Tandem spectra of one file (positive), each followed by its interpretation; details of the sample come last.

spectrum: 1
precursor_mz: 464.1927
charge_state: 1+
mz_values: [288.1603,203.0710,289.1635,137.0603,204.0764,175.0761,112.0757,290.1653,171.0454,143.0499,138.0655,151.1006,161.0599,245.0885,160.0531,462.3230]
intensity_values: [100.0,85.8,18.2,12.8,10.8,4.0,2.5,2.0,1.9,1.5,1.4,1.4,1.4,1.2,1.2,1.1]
annotation: ["C17H22NO3+","C12H11O3+",null,"C8H9O2+",null,"C11H11O2+",null,null,null,null,null,null,null,null,null,null]
Result: Likely formula C23H29NO9 ([M+H]+, ion C23H30NO9+). Retention 242 s.
Ranked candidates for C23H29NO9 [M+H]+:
COc1cc(C=CC=CC(=O)N2CCCCC2)ccc1OC1OC(C(=O)O)C(O)C(O)C1O (in silico) (21%)
COc1ccc(C=CC=CC(=O)N2CCCCC2)cc1OC1OC(C(=O)O)C(O)C(O)C1O (in silico) (3%)
something else (76%)

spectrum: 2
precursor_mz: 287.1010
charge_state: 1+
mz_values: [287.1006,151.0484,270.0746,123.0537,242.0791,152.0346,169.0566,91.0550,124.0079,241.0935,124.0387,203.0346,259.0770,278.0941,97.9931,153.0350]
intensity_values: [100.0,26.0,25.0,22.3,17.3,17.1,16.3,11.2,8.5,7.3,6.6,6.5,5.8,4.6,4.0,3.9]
annotation: ["C13H16N2NaO4+ (precursor)","C5H8N2NaO2+","C13H13NNaO4+ (NH3 lost)","C4H8N2NaO+","C12H13NNaO3+ (CH3NO lost)","C7H6NO3+",null,"C7H7+ benzyl/tropylium",null,null,null,"C11H7O4+ (C2H9N2Na lost)",null,null,null,null]
Result: Phenylacetylglutamine, NC(=O)CCC(NC(=O)Cc1ccccc1)C(=O)O; C13H16N2O4, [M+Na]+. No standard was run. Class: Carboxylic acids and derivatives. Retention 122 s.
Ranked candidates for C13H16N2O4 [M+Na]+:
Phenylacetylglutamine, NC(=O)CCC(NC(=O)Cc1ccccc1)C(=O)O (94%)
something else (6%)

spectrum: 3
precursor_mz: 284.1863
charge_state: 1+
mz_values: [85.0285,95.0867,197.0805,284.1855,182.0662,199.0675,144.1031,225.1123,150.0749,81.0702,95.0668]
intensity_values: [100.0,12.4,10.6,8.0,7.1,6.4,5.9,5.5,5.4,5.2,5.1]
annotation: ["C4H5O2+","C7H11+",null,"C15H26NO4+ (precursor)",null,null,"C7H14NO2+","C12H17O4+ (C3H9N lost)",null,"C6H9+",null]
Result: Fragments are those of a acylcarnitine. Mass fits CAR 8:2, C15H25NO4, as [M+H]+. Double-bond position and branching are not determined. Retention 197 s.

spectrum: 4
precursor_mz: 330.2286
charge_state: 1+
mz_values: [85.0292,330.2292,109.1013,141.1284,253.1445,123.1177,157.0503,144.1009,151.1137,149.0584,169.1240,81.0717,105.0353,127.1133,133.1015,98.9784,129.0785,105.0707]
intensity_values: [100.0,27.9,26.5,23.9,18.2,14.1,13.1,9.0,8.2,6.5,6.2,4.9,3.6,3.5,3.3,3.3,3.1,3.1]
annotation: ["C4H5O2+","C17H32NO5+ (precursor)","C8H13+","C9H17O+","C14H21O4+ (C3H11NO lost)","C9H15+","C7H9O4+",null,null,null,"C10H17O2+",null,null,null,null,null,null,null]
Result: Ion formula C17H32NO5+; adduct and structure open. Retention 219 s.

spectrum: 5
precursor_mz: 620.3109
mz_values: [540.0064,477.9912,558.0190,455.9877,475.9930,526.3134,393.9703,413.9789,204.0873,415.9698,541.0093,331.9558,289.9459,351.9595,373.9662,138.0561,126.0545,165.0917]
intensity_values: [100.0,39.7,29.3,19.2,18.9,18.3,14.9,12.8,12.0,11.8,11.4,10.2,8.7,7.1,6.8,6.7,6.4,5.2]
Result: Not annotated. Retention 230 s.

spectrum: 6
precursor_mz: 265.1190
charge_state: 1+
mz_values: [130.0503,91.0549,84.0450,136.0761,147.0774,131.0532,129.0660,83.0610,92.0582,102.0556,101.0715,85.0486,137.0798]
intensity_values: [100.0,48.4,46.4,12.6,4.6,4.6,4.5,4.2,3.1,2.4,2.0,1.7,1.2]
annotation: ["C5H8NO3+ from *C(CCC(N)=O)C(=O)O","C7H7+ benzyl/tropylium","C4H6NO+","C8H10NO+ from *NC(=O)Cc1ccccc1","C5H11N2O3+ from *NC(CCC(N)=O)C(=O)O",null,"C5H9N2O2+","C4H7N2+",null,"C4H8NO2+","C4H9N2O+",null,null]
Result: [M+H]+, C13H16N2O4, N(C(=O)Cc1ccccc1)C(CCC(N)=O)C(=O)O, Phenylacetylglutamine [level 2]. Retention 121 s.

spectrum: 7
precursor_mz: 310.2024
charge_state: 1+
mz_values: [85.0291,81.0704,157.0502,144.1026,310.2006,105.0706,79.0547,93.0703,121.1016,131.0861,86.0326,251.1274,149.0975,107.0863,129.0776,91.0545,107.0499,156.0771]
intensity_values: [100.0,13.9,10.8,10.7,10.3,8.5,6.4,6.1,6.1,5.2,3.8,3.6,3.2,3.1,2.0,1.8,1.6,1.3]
annotation: ["C4H5O2+","C6H9+","C7H9O4+","C7H14NO2+","C17H28NO4+ (precursor)","C8H9+","C6H7+","C7H9+","C9H13+","C10H11+",null,null,null,null,null,null,null,null]
Result: acylcarnitine; CAR 10:3; C17H27NO4; [M+H]+. Retention 239 s.

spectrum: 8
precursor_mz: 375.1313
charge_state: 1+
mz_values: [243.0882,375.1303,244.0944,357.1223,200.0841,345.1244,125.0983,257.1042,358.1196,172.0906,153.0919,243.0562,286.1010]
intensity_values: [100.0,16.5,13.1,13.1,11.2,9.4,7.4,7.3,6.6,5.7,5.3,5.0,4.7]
annotation: ["C12H11N4O2+","C17H19N4O6+ (precursor)",null,"C17H17N4O5+ (H2O lost)","C13H12O2+•",null,null,null,null,null,"C9H13O2+",null,null]
Result: Likely formula C17H18N4O6 ([M+H]+, ion C17H19N4O6+). Retention 177 s.
Ranked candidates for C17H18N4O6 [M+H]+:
Cc1cc2nc3c(=O)[nH]c(=O)nc-3n(CC(O)C(O)C(=O)CO)c2cc1C (27%)
Cc1cc2nc3c(=O)[nH]c(=O)nc-3n(CC3OC(O)C(O)C3O)c2cc1C (6%)
something else (67%)

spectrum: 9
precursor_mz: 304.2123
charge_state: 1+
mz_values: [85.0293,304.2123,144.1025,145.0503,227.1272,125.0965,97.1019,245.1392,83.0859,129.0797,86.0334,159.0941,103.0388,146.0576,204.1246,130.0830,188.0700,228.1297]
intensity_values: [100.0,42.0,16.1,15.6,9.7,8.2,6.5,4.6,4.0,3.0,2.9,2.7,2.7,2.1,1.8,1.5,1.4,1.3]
annotation: ["C4H5O2+","C15H30NO5+ (precursor)","C7H14NO2+","C6H9O4+",null,"C8H13O+","C7H13+","C12H21O5+ (C3H9N lost)","C6H11+",null,null,null,null,null,null,null,null,null]
Result: Fragments are those of a acylcarnitine. Mass fits CAR 8:0;O, C15H29NO5, as [M+H]+. Retention 194 s.

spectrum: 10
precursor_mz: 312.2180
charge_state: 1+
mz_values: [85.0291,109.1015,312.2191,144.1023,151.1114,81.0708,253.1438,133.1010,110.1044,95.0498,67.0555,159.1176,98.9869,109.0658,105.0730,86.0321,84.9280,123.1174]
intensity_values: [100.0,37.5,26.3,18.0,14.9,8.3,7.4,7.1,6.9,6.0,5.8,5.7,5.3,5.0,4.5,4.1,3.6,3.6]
annotation: ["C4H5O2+","C8H13+","C17H30NO4+ (precursor)","C7H14NO2+",null,"C6H9+","C14H21O4+ (C3H9N lost)","C10H13+",null,"C6H7O+","C5H7+","C12H15+",null,"C7H9O+",null,null,null,null]
Result: acylcarnitine; CAR 10:2; C17H29NO4; [M+H]+. Retention 255 s.

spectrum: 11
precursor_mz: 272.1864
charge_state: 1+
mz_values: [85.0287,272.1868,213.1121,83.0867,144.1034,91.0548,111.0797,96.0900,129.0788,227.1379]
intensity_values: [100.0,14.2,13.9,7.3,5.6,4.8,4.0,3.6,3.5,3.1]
annotation: ["C4H5O2+","C14H26NO4+ (precursor)","C11H17O4+ (C3H9N lost)","C6H11+","C7H14NO2+","C7H7+",null,null,null,null]
Result: acylcarnitine; CAR 7:1; C14H25NO4; [M+H]+. Retention 185 s.

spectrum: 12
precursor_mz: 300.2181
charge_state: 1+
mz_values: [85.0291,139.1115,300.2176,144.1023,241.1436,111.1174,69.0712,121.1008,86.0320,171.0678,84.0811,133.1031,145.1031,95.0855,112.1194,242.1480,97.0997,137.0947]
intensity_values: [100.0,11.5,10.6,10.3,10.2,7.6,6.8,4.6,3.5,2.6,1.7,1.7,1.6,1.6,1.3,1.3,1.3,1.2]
annotation: ["C4H5O2+","C9H15O+","C16H30NO4+ (precursor)","C7H14NO2+","C13H21O4+ (C3H9N lost)","C8H15+",null,"C9H13+",null,null,null,null,null,null,null,null,null,null]
Result: Level 3: CAR 9:1 | C16H29NO4 | [M+H]+. Retention 242 s.

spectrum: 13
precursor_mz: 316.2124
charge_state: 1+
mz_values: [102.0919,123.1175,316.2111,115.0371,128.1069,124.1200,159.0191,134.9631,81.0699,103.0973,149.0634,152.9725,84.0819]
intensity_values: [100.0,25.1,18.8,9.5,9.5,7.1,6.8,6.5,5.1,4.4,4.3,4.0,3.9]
annotation: ["C5H12NO+","C9H15+","C16H30NO5+ (precursor)",null,"C7H14NO+",null,null,null,"C6H9+",null,null,null,null]
Result: Likely formula C16H29NO5 ([M+H]+, ion C16H30NO5+). Retention 147 s.
Ranked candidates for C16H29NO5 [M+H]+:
COC(=O)CCC(=O)OCCN1C(C)(C)CC(O)CC1(C)C (11%)
CC1(C)CC(OC(=O)CCCC(=O)O)CC(C)(C)N1CCO (in silico) (3%)
COC(=O)CCC(=O)OC1CC(C)(C)N(CCO)C(C)(C)C1 (in silico) (3%)
something else (83%)

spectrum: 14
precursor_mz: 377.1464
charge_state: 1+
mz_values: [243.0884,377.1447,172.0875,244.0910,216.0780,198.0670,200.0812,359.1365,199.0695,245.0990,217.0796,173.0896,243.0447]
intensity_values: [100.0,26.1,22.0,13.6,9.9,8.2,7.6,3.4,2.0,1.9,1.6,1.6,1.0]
annotation: [null,"C17H21N4O6+ (precursor)","C10H10N3+",null,null,"C11H8N3O+",null,"C17H19N4O5+ (H2O lost)",null,null,null,null,null]
Result: Riboflavin, C17H20N4O6, [M+H]+, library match (level 2). SMILES Cc1cc2nc3c(=O)[nH]c(=O)nc-3n(CC(O)C(O)C(O)CO)c2cc1C. Retention 170 s.

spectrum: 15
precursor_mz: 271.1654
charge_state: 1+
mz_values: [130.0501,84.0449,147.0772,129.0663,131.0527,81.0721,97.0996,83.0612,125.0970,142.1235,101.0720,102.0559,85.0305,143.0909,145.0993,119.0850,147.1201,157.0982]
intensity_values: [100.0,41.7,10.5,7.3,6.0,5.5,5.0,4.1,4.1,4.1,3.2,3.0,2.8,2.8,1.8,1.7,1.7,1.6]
annotation: ["C5H8NO3+","C4H6NO+","C5H11N2O3+","C5H9N2O2+",null,null,null,"C4H7N2+","C8H13O+","C8H16NO+",null,null,null,null,null,null,null,null]
Result: Likely formula C13H22N2O4 ([M+H]+, ion C13H23N2O4+). Class: Carboxylic acids and derivatives. Retention 210 s.

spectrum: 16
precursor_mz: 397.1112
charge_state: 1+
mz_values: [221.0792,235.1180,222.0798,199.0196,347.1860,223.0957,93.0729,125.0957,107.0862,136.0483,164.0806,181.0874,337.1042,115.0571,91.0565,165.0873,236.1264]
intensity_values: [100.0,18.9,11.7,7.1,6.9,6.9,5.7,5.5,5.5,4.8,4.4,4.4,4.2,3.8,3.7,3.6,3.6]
annotation: ["C10H14NaO4+","C10H19O6+",null,null,null,"C10H16NaO4+",null,"C8H13O+","C8H11+",null,null,"C10H13O3+",null,null,null,null,null]
Result: Ion formula C16H22NaO10+; adduct and structure open. Retention 193 s.

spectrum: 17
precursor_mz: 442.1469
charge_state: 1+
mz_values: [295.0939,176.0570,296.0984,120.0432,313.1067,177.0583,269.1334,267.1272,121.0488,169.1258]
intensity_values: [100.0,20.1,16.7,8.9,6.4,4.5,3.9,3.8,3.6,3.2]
annotation: [null,null,null,null,"C14H13N6O3+",null,null,null,null,null]
Result: C19H19N7O6, seen as [M+H]+. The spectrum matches folic acid, Nc1nc(=O)c2nc(CNc3ccc(C(=O)NC(CCC(=O)O)C(=O)O)cc3)cnc2[nH]1 (MSI level 2). Stereochemistry is not determined. Retention 148 s.

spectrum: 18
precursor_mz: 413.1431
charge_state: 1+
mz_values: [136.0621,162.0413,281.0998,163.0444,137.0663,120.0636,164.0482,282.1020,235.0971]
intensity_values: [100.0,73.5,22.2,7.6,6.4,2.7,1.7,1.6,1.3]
annotation: ["C5H6N5+ protonated adenine",null,null,null,null,null,null,null,null]
Result: Neutral formula C15H20N6O8 ([M+H]+); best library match N6-Threonylcarbamoyladenosine, SMILES CC(O)C(NC(=O)Nc1ncnc2c1ncn2C1OC(CO)C(O)C1O)C(=O)O. Retention 141 s.

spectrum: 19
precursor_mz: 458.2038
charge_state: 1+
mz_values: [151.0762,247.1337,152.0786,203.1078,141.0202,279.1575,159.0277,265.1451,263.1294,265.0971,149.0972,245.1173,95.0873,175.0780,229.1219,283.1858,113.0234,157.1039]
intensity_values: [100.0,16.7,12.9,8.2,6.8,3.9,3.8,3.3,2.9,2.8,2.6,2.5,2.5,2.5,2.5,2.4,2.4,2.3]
annotation: ["C9H11O2+","C15H19O3+",null,"C13H15O2+",null,null,null,null,null,null,null,null,null,null,null,null,null,null]
Result: Likely formula C21H28O10 ([M+NH4]+, ion C21H32NO10+). Retention 228 s.
Ranked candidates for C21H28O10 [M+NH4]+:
gamma-CEHC glucuronide, Cc1c(OC2OC(C(=O)O)C(O)C(O)C2O)cc2c(c1C)OC(C)(CCC(=O)O)CC2 (18%)
something else (82%)

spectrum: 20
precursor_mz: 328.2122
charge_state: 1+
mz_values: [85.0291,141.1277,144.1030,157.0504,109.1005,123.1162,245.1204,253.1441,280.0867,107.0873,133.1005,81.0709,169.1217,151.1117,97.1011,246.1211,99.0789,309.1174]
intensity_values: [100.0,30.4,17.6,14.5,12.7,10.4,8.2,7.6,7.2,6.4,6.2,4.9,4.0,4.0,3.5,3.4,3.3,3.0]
annotation: ["C4H5O2+","C9H17O+","C7H14NO2+","C7H9O4+",null,null,null,"C14H21O4+ (C3H9NO lost)",null,null,null,"C6H9+",null,null,null,null,null,null]
Result: [M+H]+ of CAR 10:2;O, C17H29NO5 (rule-based lipid annotation). Retention 219 s.

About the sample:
Source: Homo sapiens
Acquired on: maXis
Method: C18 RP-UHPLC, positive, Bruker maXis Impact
Material: urine
Clinical group: pregnant
Treatment: before probiotic supplement
Dataset: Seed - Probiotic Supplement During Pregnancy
